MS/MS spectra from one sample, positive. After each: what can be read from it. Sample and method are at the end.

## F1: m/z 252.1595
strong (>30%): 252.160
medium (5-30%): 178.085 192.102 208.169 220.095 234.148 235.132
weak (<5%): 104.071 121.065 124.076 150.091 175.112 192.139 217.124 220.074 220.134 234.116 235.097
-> Composition C14H22NO3+; not identified further. Observed at 327 s.

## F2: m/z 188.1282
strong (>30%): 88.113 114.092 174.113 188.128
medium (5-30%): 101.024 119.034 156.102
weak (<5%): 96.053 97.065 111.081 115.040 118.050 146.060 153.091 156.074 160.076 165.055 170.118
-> C9H18NO3+; most likely C9H17NO3 as [M+H]+. No structure assigned. Observed at 327 s.
Structure candidates for C9H17NO3 [M+H]+, most likely first: methyl 3-(3-methylbutylamino)-3-oxopropanoate, COC(=O)CC(=O)NCCC(C)C, p=11%; other, p=89%

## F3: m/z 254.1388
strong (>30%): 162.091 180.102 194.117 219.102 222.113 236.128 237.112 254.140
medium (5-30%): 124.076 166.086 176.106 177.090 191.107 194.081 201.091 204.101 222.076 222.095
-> Composition C13H20NO4+; not identified further. Observed at 329 s.

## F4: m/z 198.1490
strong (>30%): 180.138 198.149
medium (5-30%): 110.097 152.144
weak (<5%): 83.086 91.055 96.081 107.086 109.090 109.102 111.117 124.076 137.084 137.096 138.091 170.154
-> Composition C11H20NO2+; not identified further. Observed at 329 s.

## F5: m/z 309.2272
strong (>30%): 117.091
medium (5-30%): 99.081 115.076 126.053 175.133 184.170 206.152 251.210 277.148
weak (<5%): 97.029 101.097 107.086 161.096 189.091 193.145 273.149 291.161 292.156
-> C15H33O6+; most likely C15H32O6 as [M+H]+. No structure assigned. Likely class: Organooxygen compounds. Observed at 329 s.
Structure candidates for C15H32O6 [M+H]+, most likely first: PPG (5), CC(O)COC(C)COC(C)COC(C)COC(C)CO, p=18%; OCCCOCCCOCCCOCCCOCCCO, p=9%; CC(O)COCC(C)OC(C)COCC(C)OC(C)CO, p=5%; other, p=68%

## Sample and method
Source given for the study: environmental samples
Acquired on: Q Exactive
Study design: Marine dissolved organic matter from surface seawater at a pier was analysed by two-dimensional LC-MS/MS. Fractions from the first-dimension separation and pooled samples were measured, with blanks for background.
Method: acidic mobile phase
Material: seawater dissolved organic matter
Setting: surface seawater, pier
Title: 2D-DOM I
